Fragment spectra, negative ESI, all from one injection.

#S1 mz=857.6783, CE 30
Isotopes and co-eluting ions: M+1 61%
798.6586 19
797.6570 100 C46H90N2O6P- (C2H4O2 lost)
307.2653 3
168.0437 27 C4H11NO4P-
Annotation?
Lipid: SM 42:2;O2 (C47H93N2O6P, [M+HCOO]-). Retention 344 s.

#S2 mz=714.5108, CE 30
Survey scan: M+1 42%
452.2792 3
280.2372 8
279.2339 100 C18H31O2-
256.2370 2
255.2339 34 C16H31O2-
196.0387 3
140.0125 4
What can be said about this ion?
Lipid: PE 16:0_18:2 (C39H74NO8P, [M-H]-). Chain lengths come from the fragments; sn-positions and double-bond positions are open. Retention 343 s.

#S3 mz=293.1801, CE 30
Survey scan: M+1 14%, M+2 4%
293.1801 100 C14H29O4S- precursor
276.8214 5
276.2068 3
275.2025 4
249.2237 1
237.1084 1
236.1053 2
235.1710 2
221.1542 2
220.1474 1
183.1396 3 C11H19O2-
171.1035 3 C9H15O3-
141.1298 1 C9H17O-
121.1031 2 C9H13-
96.9605 22 HO4S-
What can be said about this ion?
Ion C14H29O4S-, likely [M-H]- of C14H30O4S; structure open. Likely class: Organic sulfuric acids and derivatives. Estimated probability 0.99. Retention 344 s.
Chance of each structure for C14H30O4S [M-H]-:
0.30 Myristyl sulfate, CCCCCCCCCCCCCCOS(=O)(=O)O
0.03 sodium-tetradecyl-sulfate, CCCCC(CC)CCC(CC(C)C)OS(=O)(=O)O
0.67 none of these

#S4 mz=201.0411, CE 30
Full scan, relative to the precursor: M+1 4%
201.0411 100 C8H9O6- precursor
172.8849 2
129.1038 2
129.0199 10 C5H5O4- (C3H4O2 lost)
121.0299 8 C7H5O2- (CH4O4 lost)
116.9288 3
111.0092 75 C5H3O3- (C3H6O3 lost)
109.0300 5 C6H5O2- (C2H4O4 lost)
99.9260 7
97.0298 6 C5H5O2-
95.0503 3 C6H7O-
85.0296 5 C4H5O2-
83.0144 2
81.0350 3
67.0193 2
59.0141 13 C2H3O2-
57.0346 2
Identity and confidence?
Ion formula C8H9O6-; adduct and structure open. Estimated probability 1.00. Retention 343 s.

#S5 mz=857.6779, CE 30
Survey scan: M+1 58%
798.6597 20
797.6569 100 C46H90N2O6P- (C2H4O2 lost)
307.2652 4
168.0437 27 C4H11NO4P-
What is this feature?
Fragments are those of a sphingomyelin. Mass fits SM 42:2;O2, C47H93N2O6P, as [M+HCOO]-. Retention 340 s.

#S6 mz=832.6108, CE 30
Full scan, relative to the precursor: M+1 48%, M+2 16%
772.6443 20
771.6415 19
508.3430 4
353.2008 2
309.2802 2
284.2693 3
283.3032 2
283.2653 34 C18H35O2-
282.2527 8
281.2497 100 C18H33O2-
224.0699 2
168.0438 13 C4H11NO4P-
Best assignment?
[M+HCOO]- of PC 36:1, C44H86NO8P. Estimated probability 0.98. Retention 340 s.

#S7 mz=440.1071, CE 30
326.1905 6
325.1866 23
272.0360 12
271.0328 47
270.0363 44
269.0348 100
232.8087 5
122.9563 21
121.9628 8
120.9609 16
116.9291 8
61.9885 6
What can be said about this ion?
No annotation. Retention 346 s.

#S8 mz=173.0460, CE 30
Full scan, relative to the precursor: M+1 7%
173.0462 100 C7H9O5- precursor
154.9480 65
145.0513 17 C6H9O4- (CO lost)
136.8632 8
129.0562 94 C6H9O3- (CO2 lost)
129.0199 41 C5H5O4- (C2H4O lost)
111.0456 77 C6H7O2- (CH2O3 lost)
101.0249 17 C4H5O3- (C3H4O2 lost)
85.0662 20 C5H9O- (C2O4 lost)
85.0298 39 C4H5O2- (C3H4O3 lost)
83.0505 6 C5H7O- (C2H2O4 lost)
71.0141 2
67.0557 6 C5H7-
59.0141 15 C2H3O2-
57.0348 4 C3H5O-
Best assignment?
Ion formula C7H9O5-; adduct and structure open. Estimated probability 1.00. Retention 342 s.

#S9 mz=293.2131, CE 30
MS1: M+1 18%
293.2136 55 C18H29O3- precursor
275.2026 100 C18H27O2- (H2O lost)
236.1062 61
235.1723 12
221.1554 57 C14H21O2- (C4H8O lost)
220.1483 23 C14H20O2-•
171.1032 66 C9H15O3-
121.1031 51 C9H13-
Identity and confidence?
Ion formula C18H29O3-; adduct and structure open. Estimated probability 1.00. Retention 340 s.

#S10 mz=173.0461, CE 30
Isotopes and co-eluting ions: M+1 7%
173.0462 100 C7H9O5- precursor
155.9477 3
154.9480 72
145.0513 19 C6H9O4- (CO lost)
138.8610 3
136.8635 7
129.0563 99 C6H9O3- (CO2 lost)
129.0199 46 C5H5O4- (C2H4O lost)
112.0487 2
111.0817 4
111.0457 84 C6H7O2- (CH2O3 lost)
101.0248 18 C4H5O3- (C3H4O2 lost)
85.0662 17 C5H9O- (C2O4 lost)
85.0298 46 C4H5O2- (C3H4O3 lost)
83.0507 6 C5H7O- (C2H2O4 lost)
67.0556 6 C5H7-
59.0141 15 C2H3O2-
57.0348 5 C3H5O-
Identity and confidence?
Ion C7H9O5-, likely [M-H]- of C7H10O5; structure open. Estimated probability 0.99. Retention 346 s.
Chance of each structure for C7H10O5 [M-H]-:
0.30 2-Oxoheptanedioic acid, O=C(O)CCCCC(=O)C(=O)O
0.05 C=C(C(=O)O)C(O)CCC(=O)O (in silico)
0.04 2-(2-oxoethyl)pentanedioic acid, O=CCC(CCC(=O)O)C(=O)O
0.03 O=C(O)CCC1OC(=O)CC1O (in silico)
0.58 none of these

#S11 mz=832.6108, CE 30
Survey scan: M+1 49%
773.6481 3
772.6443 20
771.6411 19
508.3423 4 C25H51NO7P-
309.2804 3
284.2681 3
283.2650 36 C18H35O2-
282.2528 9
281.2495 100 C18H33O2-
224.0701 2
168.0436 12 C4H11NO4P-
What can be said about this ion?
[M+HCOO]- of PC 36:1, C44H86NO8P. Estimated probability 0.98. Retention 345 s.

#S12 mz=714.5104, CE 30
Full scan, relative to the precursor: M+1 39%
452.2804 3
280.2373 7
279.2338 100 C18H31O2-
256.2373 3
255.2337 34 C16H31O2-
196.0385 3
140.0125 3
Which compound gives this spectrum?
PE 16:0_18:2, C39H74NO8P, [M-H]-; phosphatidylethanolamine by its class-specific fragments. Retention 339 s.

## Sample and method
Instrument: Thermo Orbitrap Exploris 120
Preparation in this study: Milk culture extracted with methanol and methyl tert-butyl ether, filtered 0.22 um; reversed-phase UHPLC (HSS T3) on Orbitrap, full scan m/z 70-1050, positive and negative ESI; Compound Discoverer.
Run details: treatment: thermophilic isolate inoculated, 55 C for 48 hours; strain: isolate BR2; group: thermophile; method: negative ion mode; material: sterilized milk culture
Study: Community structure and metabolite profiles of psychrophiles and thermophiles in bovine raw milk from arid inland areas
